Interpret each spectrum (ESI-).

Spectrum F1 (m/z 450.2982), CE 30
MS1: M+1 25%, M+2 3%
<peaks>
<ion mz="50.035" intensity="6"/>
<ion mz="137.035" intensity="4" label="C6H5N2O2-"/>
<ion mz="154.062" intensity="27" label="C6H8N3O2-"/>
<ion mz="183.139" intensity="4" label="C11H19O2-"/>
<ion mz="196.970" intensity="2"/>
<ion mz="211.135" intensity="7" label="C12H19O3-"/>
<ion mz="221.131" intensity="3"/>
<ion mz="238.156" intensity="24" label="C12H20N3O2-"/>
<ion mz="266.151" intensity="13" label="C13H20N3O3-"/>
<ion mz="430.022" intensity="2"/>
<ion mz="432.287" intensity="4" label="C24H38N3O4- loss of H2O"/>
<ion mz="450.298" intensity="100" label="C24H40N3O5- (precursor)"/>
</peaks>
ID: The ion is C24H40N3O5-. Confidence 0.98. tR 9.9 min.

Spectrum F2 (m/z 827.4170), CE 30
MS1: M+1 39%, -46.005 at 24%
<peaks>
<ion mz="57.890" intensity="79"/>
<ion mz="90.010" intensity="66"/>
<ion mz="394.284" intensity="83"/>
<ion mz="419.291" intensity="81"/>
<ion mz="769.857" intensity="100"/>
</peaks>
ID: Unknown. tR 9.9 min.

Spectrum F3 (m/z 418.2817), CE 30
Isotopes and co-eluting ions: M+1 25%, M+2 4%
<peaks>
<ion mz="139.113" intensity="7" label="C9H15O-"/>
<ion mz="195.106" intensity="6"/>
<ion mz="214.146" intensity="16" label="C11H20NO3-"/>
<ion mz="271.015" intensity="5"/>
<ion mz="301.704" intensity="7"/>
<ion mz="372.276" intensity="100" label="C20H38NO5- loss of CH2O2"/>
<ion mz="373.279" intensity="9"/>
<ion mz="418.282" intensity="15" label="C21H40NO7- (precursor)"/>
</peaks>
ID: Tentative composition C21H40NO7-. Confidence 0.53. tR 9.7 min.

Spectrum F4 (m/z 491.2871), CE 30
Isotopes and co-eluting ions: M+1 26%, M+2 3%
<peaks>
<ion mz="71.014" intensity="6" label="C3H3O2-"/>
<ion mz="99.045" intensity="11" label="C5H7O2-"/>
<ion mz="113.025" intensity="7" label="C5H5O3-"/>
<ion mz="171.103" intensity="30" label="C9H15O3-"/>
<ion mz="181.124" intensity="11" label="C11H17O2-"/>
<ion mz="199.135" intensity="6" label="C11H19O3-"/>
<ion mz="211.134" intensity="19" label="C12H19O3-"/>
<ion mz="229.144" intensity="12" label="C12H21O4-"/>
<ion mz="253.144" intensity="13" label="C14H21O4-"/>
<ion mz="329.234" intensity="100" label="C18H33O5-"/>
<ion mz="371.245" intensity="11" label="C20H35O6-"/>
<ion mz="401.255" intensity="7" label="C21H37O7- loss of C3H6O3"/>
<ion mz="431.266" intensity="20" label="C22H39O8- loss of C2H4O2"/>
<ion mz="491.287" intensity="41" label="C24H43O10- (precursor)"/>
</peaks>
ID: The ion is C24H43O10-. Class: Fatty Acyls. Confidence 1.00. tR 10.1 min.

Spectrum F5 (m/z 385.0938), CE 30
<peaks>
<ion mz="96.960" intensity="73"/>
<ion mz="166.218" intensity="3"/>
<ion mz="208.806" intensity="3"/>
<ion mz="239.071" intensity="5" label="C15H11O3-"/>
<ion mz="267.066" intensity="54" label="C16H11O4-"/>
<ion mz="268.070" intensity="4"/>
<ion mz="281.084" intensity="5"/>
<ion mz="282.090" intensity="19" label="C17H14O4-•"/>
<ion mz="282.722" intensity="3"/>
<ion mz="297.114" intensity="11" label="C18H17O4- loss of C2O4"/>
<ion mz="311.057" intensity="7" label="C17H11O6- loss of C3H6O2"/>
<ion mz="326.080" intensity="30" label="C18H14O6-•"/>
<ion mz="341.103" intensity="100" label="C19H17O6- loss of CO2"/>
<ion mz="342.110" intensity="5"/>
</peaks>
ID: Likely formula C20H18O8 ([M-H]-, ion C20H17O8-). Confidence 0.94. tR 9.6 min.
Candidates for C20H18O8 [M-H]-, with the chance of each: 8% COc1cc(C2c3cc(O)c(OC)cc3C=C(C(=O)O)C2C(=O)O)ccc1O; 3% COc1cc(C=C(C(=O)O)c2c(C=CC(=O)O)ccc(OC)c2O)ccc1O; 3% COc1cc(C=C(C(=O)O)C(=Cc2ccc(O)c(OC)c2)C(=O)O)ccc1O; 86% none of these

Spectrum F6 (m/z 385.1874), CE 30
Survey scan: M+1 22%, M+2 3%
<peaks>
<ion mz="59.014" intensity="7" label="C2H3O2-"/>
<ion mz="83.050" intensity="2" label="C5H7O-"/>
<ion mz="94.064" intensity="3"/>
<ion mz="115.040" intensity="28" label="C5H7O3-"/>
<ion mz="125.975" intensity="2"/>
<ion mz="126.161" intensity="2"/>
<ion mz="141.092" intensity="3" label="C8H13O2-"/>
<ion mz="157.196" intensity="2" label="C11H25-"/>
<ion mz="189.126" intensity="3"/>
<ion mz="207.139" intensity="10" label="C13H19O2-"/>
<ion mz="225.150" intensity="4" label="C13H21O3-"/>
<ion mz="269.140" intensity="28" label="C14H21O5-"/>
<ion mz="367.177" intensity="10" label="C19H27O7- loss of H2O"/>
<ion mz="385.187" intensity="100" label="C19H29O8- (precursor)"/>
</peaks>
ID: The ion is C19H29O8-. Confidence 0.98. tR 10.2 min.

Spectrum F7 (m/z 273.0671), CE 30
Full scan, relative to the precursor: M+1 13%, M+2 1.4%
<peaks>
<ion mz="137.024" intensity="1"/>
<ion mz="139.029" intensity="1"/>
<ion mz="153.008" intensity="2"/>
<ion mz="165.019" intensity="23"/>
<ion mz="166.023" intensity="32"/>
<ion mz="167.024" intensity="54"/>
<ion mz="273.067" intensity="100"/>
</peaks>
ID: Unassigned. tR 10.3 min.

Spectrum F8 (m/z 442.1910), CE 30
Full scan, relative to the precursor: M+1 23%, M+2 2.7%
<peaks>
<ion mz="66.914" intensity="1"/>
<ion mz="79.957" intensity="6"/>
<ion mz="80.965" intensity="2" label="HO3S-"/>
<ion mz="106.981" intensity="3" label="C2H3O3S-"/>
<ion mz="108.967" intensity="1"/>
<ion mz="124.007" intensity="3" label="C2H6NO3S-"/>
<ion mz="161.858" intensity="1"/>
<ion mz="162.069" intensity="1"/>
<ion mz="177.092" intensity="3" label="C11H13O2-"/>
<ion mz="262.113" intensity="2" label="C11H20NO4S-"/>
<ion mz="264.091" intensity="14" label="C10H18NO5S-"/>
<ion mz="424.179" intensity="6" label="C21H30NO6S- loss of H2O"/>
<ion mz="442.191" intensity="100" label="C21H32NO7S- (precursor)"/>
</peaks>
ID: Likely formula C21H33NO7S ([M-H]-, ion C21H32NO7S-). Confidence 0.98. tR 9.9 min.

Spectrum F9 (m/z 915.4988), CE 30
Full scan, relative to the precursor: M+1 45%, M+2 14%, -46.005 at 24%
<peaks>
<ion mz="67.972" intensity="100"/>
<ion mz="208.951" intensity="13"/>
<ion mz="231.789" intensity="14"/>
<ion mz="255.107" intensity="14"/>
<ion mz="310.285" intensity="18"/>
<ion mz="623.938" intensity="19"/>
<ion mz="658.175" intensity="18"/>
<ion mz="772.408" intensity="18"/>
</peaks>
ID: No confident match or formula. tR 10.1 min.

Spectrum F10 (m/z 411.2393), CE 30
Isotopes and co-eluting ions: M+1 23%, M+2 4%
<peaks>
<ion mz="99.095" intensity="3"/>
<ion mz="127.050" intensity="4"/>
<ion mz="193.182" intensity="5"/>
<ion mz="309.827" intensity="5"/>
<ion mz="314.053" intensity="5"/>
<ion mz="335.223" intensity="44" label="C20H31O4- loss of C2H4O3"/>
<ion mz="356.287" intensity="4"/>
<ion mz="365.234" intensity="63" label="C21H33O5- loss of CH2O2"/>
<ion mz="366.238" intensity="6"/>
<ion mz="411.239" intensity="100" label="C22H35O7- (precursor)"/>
</peaks>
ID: The ion is C22H35O7-. Confidence 1.00. tR 10.2 min.

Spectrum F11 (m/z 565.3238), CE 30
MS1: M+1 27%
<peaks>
<ion mz="71.014" intensity="2" label="C3H3O2-"/>
<ion mz="85.029" intensity="2" label="C4H5O2-"/>
<ion mz="89.025" intensity="2" label="C3H5O3-"/>
<ion mz="139.112" intensity="2" label="C9H15O-"/>
<ion mz="171.103" intensity="10" label="C9H15O3-"/>
<ion mz="211.134" intensity="7" label="C12H19O3-"/>
<ion mz="229.145" intensity="18" label="C12H21O4-"/>
<ion mz="293.214" intensity="6" label="C18H29O3-"/>
<ion mz="311.221" intensity="7" label="C18H31O4-"/>
<ion mz="329.234" intensity="27" label="C18H33O5-"/>
<ion mz="330.239" intensity="2"/>
<ion mz="465.236" intensity="5" label="C21H37O11-"/>
<ion mz="547.312" intensity="3" label="C27H47O11- loss of H2O"/>
<ion mz="565.324" intensity="100" label="C27H49O12- (precursor)"/>
</peaks>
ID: Likely formula C27H50O12 ([M-H]-, ion C27H49O12-). Confidence 0.95. tR 9.6 min.

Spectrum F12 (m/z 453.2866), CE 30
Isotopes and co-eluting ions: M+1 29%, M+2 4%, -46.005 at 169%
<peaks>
<ion mz="68.044" intensity="5"/>
<ion mz="68.048" intensity="5"/>
<ion mz="361.278" intensity="2"/>
<ion mz="407.281" intensity="100" label="C24H39O5- loss of CH2O2"/>
<ion mz="408.283" intensity="12"/>
</peaks>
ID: The ion is C25H41O7-. Class: Steroids and steroid derivatives. Confidence 0.99. tR 10.1 min.

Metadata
Instrument: Thermo Scientific Q Exactive Plus
